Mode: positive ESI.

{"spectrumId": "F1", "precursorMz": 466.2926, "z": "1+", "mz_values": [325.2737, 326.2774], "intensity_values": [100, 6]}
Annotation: [M+H]+ of LPE 17:1, C22H44NO7P (rule-based lipid annotation). Elutes at 2.7 min. Collision energy 30.
Fragment ions: 325.2737: C20H37O3+

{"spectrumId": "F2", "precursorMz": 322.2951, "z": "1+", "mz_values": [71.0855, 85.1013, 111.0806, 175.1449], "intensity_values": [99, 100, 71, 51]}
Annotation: Composition C17H40NO4+; not identified further. Another ion of the same compound would help confirm this. Elutes at 2.6 min. Collision energy 30.
Fragment ions: 111.0806: C7H11O+; 85.1013: C6H13+; 71.0855: C5H11+

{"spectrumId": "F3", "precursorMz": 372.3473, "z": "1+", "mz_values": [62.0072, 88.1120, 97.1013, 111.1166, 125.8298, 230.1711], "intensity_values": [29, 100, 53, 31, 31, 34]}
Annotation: Composition C22H46NO3+; not identified further. Elutes at 2.5 min. Collision energy 30.
Fragment ions: 111.1166: C8H15+; 97.1013: C7H13+; 88.1120: C5H14N+

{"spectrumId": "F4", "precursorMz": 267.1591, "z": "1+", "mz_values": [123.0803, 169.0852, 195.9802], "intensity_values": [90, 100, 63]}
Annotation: Composition C15H23O4+; not identified further. Elutes at 2.8 min. Collision energy 30.
Fragment ions: 169.0852: C9H13O3+ (C6H10O lost); 123.0803: C8H11O+

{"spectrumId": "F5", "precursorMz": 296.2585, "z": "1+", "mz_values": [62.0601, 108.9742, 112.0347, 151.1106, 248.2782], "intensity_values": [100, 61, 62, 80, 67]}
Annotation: Level 3: NAE 16:2 | C18H33NO2 | [M+H]+. The chain is known only by its carbons and double bonds. Elutes at 2.6 min. Collision energy 30.
Fragment ions: 151.1106: C10H15O+; 62.0601: C2H8NO+

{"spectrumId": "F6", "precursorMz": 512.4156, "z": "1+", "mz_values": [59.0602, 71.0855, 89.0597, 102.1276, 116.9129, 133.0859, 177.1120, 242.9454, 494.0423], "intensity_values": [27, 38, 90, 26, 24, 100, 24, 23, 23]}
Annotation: Composition C26H58NO8+; not identified further. Class: Organooxygen compounds. Elutes at 2.6 min. Collision energy 30.
Fragment ions: 177.1120: C8H17O4+; 133.0859: C6H13O3+; 89.0597: C4H9O2+; 71.0855: C5H11+

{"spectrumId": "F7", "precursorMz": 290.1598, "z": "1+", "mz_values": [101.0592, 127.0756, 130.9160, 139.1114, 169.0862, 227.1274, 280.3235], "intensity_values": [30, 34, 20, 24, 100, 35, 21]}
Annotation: Composition C13H24NO6+; not identified further. Elutes at 2.6 min. Collision energy 30.
Fragment ions: 227.1274: C12H19O4+ (CH5NO2 lost); 169.0862: C9H13O3+; 139.1114: C9H15O+; 127.0756: C7H11O2+; 101.0592: C5H9O2+

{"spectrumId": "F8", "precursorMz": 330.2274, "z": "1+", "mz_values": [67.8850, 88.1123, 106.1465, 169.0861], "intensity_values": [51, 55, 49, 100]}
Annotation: Composition C17H32NO5+; not identified further. Elutes at 2.6 min. Collision energy 30.
Fragment ions: 169.0861: C9H13O3+; 88.1123: C5H14N+

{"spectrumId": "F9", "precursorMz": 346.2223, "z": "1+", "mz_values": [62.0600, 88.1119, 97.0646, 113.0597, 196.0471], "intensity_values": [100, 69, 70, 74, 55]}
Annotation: Ion formula probably C17H32NO6+. Elutes at 2.5 min. Collision energy 30.
Fragment ions: 113.0597: C6H9O2+; 97.0646: C6H9O+; 88.1119: C5H14N+; 62.0600: C2H8NO+

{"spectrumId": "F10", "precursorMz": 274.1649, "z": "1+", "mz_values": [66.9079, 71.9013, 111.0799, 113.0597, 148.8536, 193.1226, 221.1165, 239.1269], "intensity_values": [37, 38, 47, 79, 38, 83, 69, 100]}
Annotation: Likely formula C13H20O5 ([M+NH4]+, ion C13H24NO5+). Elutes at 2.6 min. Collision energy 30.
Fragment ions: 239.1269: C13H19O4+ (H2O + NH3 lost); 221.1165: C13H17O3+ (2 H2O + NH3 lost); 193.1226: C12H17O2+ (CH7NO3 lost); 113.0597: C6H9O2+; 111.0799: C7H11O+

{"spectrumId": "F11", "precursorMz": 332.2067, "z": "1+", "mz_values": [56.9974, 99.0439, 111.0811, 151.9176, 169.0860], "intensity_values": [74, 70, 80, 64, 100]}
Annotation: Composition C16H30NO6+; not identified further. Elutes at 2.8 min. Collision energy 30.
Fragment ions: 169.0860: C9H13O3+; 111.0811: C7H11O+; 99.0439: C5H7O2+; 56.9974: C2HO2+

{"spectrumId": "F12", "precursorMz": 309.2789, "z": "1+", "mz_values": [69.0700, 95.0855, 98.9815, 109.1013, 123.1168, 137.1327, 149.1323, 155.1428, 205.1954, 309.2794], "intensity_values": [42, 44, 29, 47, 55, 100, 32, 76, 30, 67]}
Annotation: Composition C20H37O2+; not identified further. Elutes at 2.8 min. Collision energy 30.
Fragment ions: 309.2794: precursor; 205.1954: C15H25+; 155.1428: C10H19O+; 149.1323: C11H17+; 137.1327: C10H17+; 123.1168: C9H15+; 109.1013: C8H13+; 95.0855: C7H11+; 69.0700: C5H9+

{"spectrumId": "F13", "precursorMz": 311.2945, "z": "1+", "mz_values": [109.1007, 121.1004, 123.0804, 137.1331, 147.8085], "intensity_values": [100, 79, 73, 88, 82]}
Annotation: Composition C20H39O2+; not identified further. Elutes at 2.5 min. Collision energy 30.
Fragment ions: 137.1331: C10H17+; 123.0804: C8H11O+; 121.1004: C9H13+; 109.1007: C8H13+

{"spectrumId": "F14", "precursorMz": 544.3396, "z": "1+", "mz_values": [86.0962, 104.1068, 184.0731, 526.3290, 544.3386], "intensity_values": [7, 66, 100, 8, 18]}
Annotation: [M+H]+ of LPC 20:4, C28H50NO7P (rule-based lipid annotation). Double-bond position and branching are not determined. Elutes at 2.5 min. Collision energy 30.
Fragment ions: 544.3386: precursor; 526.3290: C28H49NO6P+ (H2O lost); 184.0731: C5H15NO4P+; 104.1068: C5H14NO+; 86.0962: C5H12N+

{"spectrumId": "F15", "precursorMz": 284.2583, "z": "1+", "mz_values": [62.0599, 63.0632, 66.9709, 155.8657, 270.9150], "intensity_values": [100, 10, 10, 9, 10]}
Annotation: N-acylethanolamine; NAE 15:1; C17H33NO2; [M+H]+. Elutes at 2.6 min. Collision energy 30.
Fragment ions: 62.0599: C2H8NO+

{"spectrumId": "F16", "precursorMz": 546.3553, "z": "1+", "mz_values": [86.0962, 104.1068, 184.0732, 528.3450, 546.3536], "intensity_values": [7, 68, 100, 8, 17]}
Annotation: lysophosphatidylcholine; LPC 20:3; C28H52NO7P; [M+H]+. Elutes at 2.8 min. Collision energy 30.
Fragment ions: 546.3536: precursor; 528.3450: C28H51NO6P+ (H2O lost); 184.0732: C5H15NO4P+; 104.1068: C5H14NO+; 86.0962: C5H12N+

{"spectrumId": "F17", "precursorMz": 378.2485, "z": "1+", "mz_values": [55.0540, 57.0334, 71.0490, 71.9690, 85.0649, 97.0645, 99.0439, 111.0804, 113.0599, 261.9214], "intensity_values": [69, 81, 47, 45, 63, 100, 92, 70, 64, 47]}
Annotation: Composition C18H36NO7+; not identified further. Elutes at 2.7 min. Collision energy 30.
Fragment ions: 113.0599: C6H9O2+; 111.0804: C7H11O+; 99.0439: C5H7O2+; 97.0645: C6H9O+; 85.0649: C5H9O+; 71.0490: C4H7O+; 57.0334: C3H5O+; 55.0540: C4H7+

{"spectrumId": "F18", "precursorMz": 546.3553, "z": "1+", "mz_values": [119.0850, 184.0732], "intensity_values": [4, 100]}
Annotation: Lipid: LPC 20:3 (C28H52NO7P, [M+H]+). Elutes at 2.7 min. Collision energy 30.
Fragment ions: 184.0732: C5H15NO4P+; 119.0850: C9H11+

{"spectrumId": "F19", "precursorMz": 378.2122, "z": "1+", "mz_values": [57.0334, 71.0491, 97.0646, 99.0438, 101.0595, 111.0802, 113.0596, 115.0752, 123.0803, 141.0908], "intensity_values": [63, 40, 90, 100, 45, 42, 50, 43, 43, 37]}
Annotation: Composition C17H32NO8+; not identified further. Elutes at 2.6 min. Collision energy 30.
Fragment ions: 141.0908: C8H13O2+; 123.0803: C8H11O+; 115.0752: C6H11O2+; 113.0596: C6H9O2+; 111.0802: C7H11O+; 101.0595: C5H9O2+; 99.0438: C5H7O2+; 97.0646: C6H9O+; 71.0491: C4H7O+; 57.0334: C3H5O+

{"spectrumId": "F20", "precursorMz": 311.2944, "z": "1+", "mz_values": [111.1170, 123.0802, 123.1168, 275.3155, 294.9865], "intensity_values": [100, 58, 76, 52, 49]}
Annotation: Composition C20H39O2+; not identified further. Elutes at 2.6 min. Collision energy 30.
Possible structures for C20H38O2 [M+H]+ (probability): 13E-Octadecenyl acetate, CCCCC=CCCCCCCCCCCCCOC(C)=O 18%; something else 82%
Fragment ions: 123.1168: C9H15+; 123.0802: C8H11O+; 111.1170: C8H15+

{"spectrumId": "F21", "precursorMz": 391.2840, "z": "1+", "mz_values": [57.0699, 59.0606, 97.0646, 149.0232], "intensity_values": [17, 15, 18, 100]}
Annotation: Composition C24H39O4+; not identified further. Elutes at 2.6 min. Collision energy 30.
Possible structures for C24H38O4 [M+H]+ (probability): Dioctyl Phthalate, CCCCCCCCOC(=O)c1ccccc1C(=O)OCCCCCCCC 8%; 2-hexadecoxycarbonylbenzoic acid, CCCCCCCCCCCCCCCCOC(=O)c1ccccc1C(=O)O 4%; Diisooctyl phthalate, CC(C)CCCCCOC(=O)c1ccccc1C(=O)OCCCCCC(C)C 4%; 1-O-heptyl 2-O-nonyl benzene-1,2-dicarboxylate, CCCCCCCCCOC(=O)c1ccccc1C(=O)OCCCCCCC 4%; something else 80%
Fragment ions: 149.0232: C8H5O3+; 97.0646: C6H9O+; 57.0699: C4H9+

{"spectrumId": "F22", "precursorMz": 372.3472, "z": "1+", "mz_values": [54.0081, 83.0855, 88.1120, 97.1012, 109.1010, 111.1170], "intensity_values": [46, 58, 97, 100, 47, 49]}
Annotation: Composition C22H46NO3+; not identified further. Elutes at 2.6 min. Collision energy 30.
Fragment ions: 111.1170: C8H15+; 109.1010: C8H13+; 97.1012: C7H13+; 88.1120: C5H14N+; 83.0855: C6H11+

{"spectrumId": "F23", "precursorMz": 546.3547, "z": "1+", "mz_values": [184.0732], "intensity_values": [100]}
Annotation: Composition C28H53NO7P+; not identified further. Elutes at 2.6 min. Collision energy 30.
Fragment ions: 184.0732: C5H15NO4P+

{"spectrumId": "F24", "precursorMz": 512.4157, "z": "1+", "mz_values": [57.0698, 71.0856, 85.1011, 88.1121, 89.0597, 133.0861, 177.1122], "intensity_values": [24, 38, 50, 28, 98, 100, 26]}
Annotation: Composition C26H58NO8+; not identified further. Elutes at 2.8 min. Collision energy 30.
Fragment ions: 177.1122: C8H17O4+; 133.0861: C6H13O3+; 89.0597: C4H9O2+; 85.1011: C6H13+; 71.0856: C5H11+; 57.0698: C4H9+

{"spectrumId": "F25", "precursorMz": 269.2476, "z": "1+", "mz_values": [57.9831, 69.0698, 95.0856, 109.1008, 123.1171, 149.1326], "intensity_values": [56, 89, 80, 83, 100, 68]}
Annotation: Composition C17H33O2+; not identified further. Elutes at 2.8 min. Collision energy 30.
Possible structures for C17H32O2 [M+H]+ (probability): CCC1(O)CCC2C(C)(C)CCCC2(C)C1CCO 22%; CC1(C)CCCC2(C)C1CCCC(C)(O)C2CCO 5%; something else 73%
Fragment ions: 123.1171: C9H15+; 109.1008: C8H13+; 95.0856: C7H11+; 69.0698: C5H9+

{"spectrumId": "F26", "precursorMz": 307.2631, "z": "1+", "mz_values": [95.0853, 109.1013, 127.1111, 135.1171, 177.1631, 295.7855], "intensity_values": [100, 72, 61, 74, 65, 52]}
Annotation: Composition C20H35O2+; not identified further. Elutes at 2.8 min. Collision energy 30.
Fragment ions: 177.1631: C13H21+; 135.1171: C10H15+; 127.1111: C8H15O+; 109.1013: C8H13+; 95.0853: C7H11+

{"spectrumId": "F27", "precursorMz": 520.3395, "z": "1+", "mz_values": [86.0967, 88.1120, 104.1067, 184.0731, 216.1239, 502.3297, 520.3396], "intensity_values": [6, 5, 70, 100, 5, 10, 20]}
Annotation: [M+H]+ of LPC 18:2, C26H50NO7P (rule-based lipid annotation). The chain is known only by its carbons and double bonds. Elutes at 2.6 min. Collision energy 30.
Fragment ions: 520.3396: precursor; 502.3297: C26H49NO6P+ (H2O lost); 184.0731: C5H15NO4P+; 104.1067: C5H14NO+; 88.1120: C5H14N+; 86.0967: C5H12N+

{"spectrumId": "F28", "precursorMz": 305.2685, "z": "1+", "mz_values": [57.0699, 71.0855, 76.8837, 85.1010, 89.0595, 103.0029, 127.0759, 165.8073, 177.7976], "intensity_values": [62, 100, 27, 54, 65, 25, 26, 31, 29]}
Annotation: Likely formula C17H36O4 ([M+H]+, ion C17H37O4+). Elutes at 2.8 min. Collision energy 30.
Possible structures for C17H36O4 [M+H]+ (probability): 2-[2-(2-undecoxyethoxy)ethoxy]ethanol, CCCCCCCCCCCOCCOCCOCCO 17%; 2-[2-[2-(8-methyldecoxy)ethoxy]ethoxy]ethanol, CCC(C)CCCCCCCOCCOCCOCCO 13%; something else 70%
Fragment ions: 127.0759: C7H11O2+; 85.1010: C6H13+; 71.0855: C5H11+; 57.0699: C4H9+

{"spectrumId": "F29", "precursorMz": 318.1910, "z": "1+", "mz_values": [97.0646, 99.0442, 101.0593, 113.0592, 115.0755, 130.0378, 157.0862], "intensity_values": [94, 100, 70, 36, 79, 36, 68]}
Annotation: Likely formula C15H24O6 ([M+NH4]+, ion C15H28NO6+). Elutes at 2.5 min. Collision energy 30.
Fragment ions: 157.0862: C8H13O3+; 115.0755: C6H11O2+; 113.0592: C6H9O2+; 101.0593: C5H9O2+; 99.0442: C5H7O2+; 97.0646: C6H9O+

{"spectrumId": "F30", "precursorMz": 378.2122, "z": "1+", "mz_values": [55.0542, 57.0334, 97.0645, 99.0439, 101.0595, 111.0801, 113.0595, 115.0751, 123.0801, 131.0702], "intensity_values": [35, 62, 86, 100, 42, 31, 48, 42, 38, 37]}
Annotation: Composition C17H32NO8+; not identified further. Elutes at 2.7 min. Collision energy 30.
Fragment ions: 131.0702: C6H11O3+; 123.0801: C8H11O+; 115.0751: C6H11O2+; 113.0595: C6H9O2+; 111.0801: C7H11O+; 101.0595: C5H9O2+; 99.0439: C5H7O2+; 97.0645: C6H9O+; 57.0334: C3H5O+; 55.0542: C4H7+

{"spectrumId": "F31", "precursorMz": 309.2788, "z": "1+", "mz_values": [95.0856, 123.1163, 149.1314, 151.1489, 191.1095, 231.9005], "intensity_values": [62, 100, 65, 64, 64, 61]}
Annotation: Composition C20H37O2+; not identified further. Elutes at 2.6 min. Collision energy 30.
Possible structures for C20H36O2 [M+H]+ (probability): Sclareol, C=CC(C)(O)CCC1C(C)(O)CCC2C(C)(C)CCCC21C 47%; CCCC(CO)OC1CC(C)(C)C2CCC3(C)CCCC12C3 6%; something else 47%
Fragment ions: 149.1314: C11H17+; 123.1163: C9H15+; 95.0856: C7H11+

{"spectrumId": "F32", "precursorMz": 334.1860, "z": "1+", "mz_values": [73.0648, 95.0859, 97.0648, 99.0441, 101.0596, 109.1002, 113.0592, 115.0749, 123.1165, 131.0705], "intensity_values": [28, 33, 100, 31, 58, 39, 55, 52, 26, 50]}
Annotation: Composition C15H28NO7+; not identified further. Elutes at 2.7 min. Collision energy 30.
Fragment ions: 131.0705: C6H11O3+; 123.1165: C9H15+; 115.0749: C6H11O2+; 113.0592: C6H9O2+; 109.1002: C8H13+; 101.0596: C5H9O2+; 99.0441: C5H7O2+; 97.0648: C6H9O+; 95.0859: C7H11+; 73.0648: C4H9O+

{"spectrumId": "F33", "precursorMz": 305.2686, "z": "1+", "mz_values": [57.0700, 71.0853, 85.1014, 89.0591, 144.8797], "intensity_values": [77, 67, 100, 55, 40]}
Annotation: Likely formula C17H36O4 ([M+H]+, ion C17H37O4+). Elutes at 2.7 min. Collision energy 30.
Possible structures for C17H36O4 [M+H]+ (probability): 2-[2-(2-undecoxyethoxy)ethoxy]ethanol, CCCCCCCCCCCOCCOCCOCCO 35%; CCCCCCCCCCOCCCOCCOCCO (in silico) 3%; something else 62%
Fragment ions: 85.1014: C6H13+; 71.0853: C5H11+; 57.0700: C4H9+

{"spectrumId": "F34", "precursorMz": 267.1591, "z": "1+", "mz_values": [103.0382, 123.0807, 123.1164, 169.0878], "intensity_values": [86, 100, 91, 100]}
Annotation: Composition C15H23O4+; not identified further. Elutes at 2.7 min. Collision energy 30.
Fragment ions: 123.1164: C9H15+; 123.0807: C8H11O+; 103.0382: C4H7O3+

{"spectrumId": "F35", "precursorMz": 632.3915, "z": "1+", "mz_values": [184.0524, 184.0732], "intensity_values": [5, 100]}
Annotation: Composition C32H59NO9P+; not identified further. Elutes at 2.7 min. Collision energy 30.
Fragment ions: 184.0732: C5H15NO4P+

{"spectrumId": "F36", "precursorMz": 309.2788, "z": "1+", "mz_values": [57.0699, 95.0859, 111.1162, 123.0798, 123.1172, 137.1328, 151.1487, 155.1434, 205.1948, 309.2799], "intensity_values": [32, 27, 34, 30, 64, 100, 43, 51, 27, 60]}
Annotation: Composition C20H37O2+; not identified further. Elutes at 2.7 min. Collision energy 30.
Fragment ions: 309.2799: precursor; 205.1948: C15H25+; 155.1434: C10H19O+; 151.1487: C11H19+; 137.1328: C10H17+; 123.1172: C9H15+; 123.0798: C8H11O+; 111.1162: C8H15+; 95.0859: C7H11+; 57.0699: C4H9+

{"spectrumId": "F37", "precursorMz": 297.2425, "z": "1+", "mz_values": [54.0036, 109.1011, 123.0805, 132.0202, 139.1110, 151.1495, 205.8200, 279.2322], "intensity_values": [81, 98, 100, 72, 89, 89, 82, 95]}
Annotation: Composition C18H33O3+; not identified further. Elutes at 2.7 min. Collision energy 30.
Fragment ions: 279.2322: C18H31O2+ (H2O lost); 139.1110: C9H15O+; 123.0805: C8H11O+; 109.1011: C8H13+

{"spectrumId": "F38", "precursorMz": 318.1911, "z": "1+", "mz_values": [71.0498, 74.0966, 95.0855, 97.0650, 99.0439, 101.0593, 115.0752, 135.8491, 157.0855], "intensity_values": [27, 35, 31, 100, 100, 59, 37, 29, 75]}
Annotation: Composition C15H28NO6+; not identified further. Elutes at 2.7 min. Collision energy 30.
Fragment ions: 157.0855: C8H13O3+; 115.0752: C6H11O2+; 101.0593: C5H9O2+; 99.0439: C5H7O2+; 97.0650: C6H9O+; 95.0855: C7H11+; 71.0498: C4H7O+

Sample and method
MS platform: Thermo Orbitrap ID-X Tribrid
Study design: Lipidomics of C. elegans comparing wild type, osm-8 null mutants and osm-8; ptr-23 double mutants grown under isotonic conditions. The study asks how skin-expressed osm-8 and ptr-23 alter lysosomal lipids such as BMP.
Run type: pooled QC
Method: positive mode lipidomics, C18
Run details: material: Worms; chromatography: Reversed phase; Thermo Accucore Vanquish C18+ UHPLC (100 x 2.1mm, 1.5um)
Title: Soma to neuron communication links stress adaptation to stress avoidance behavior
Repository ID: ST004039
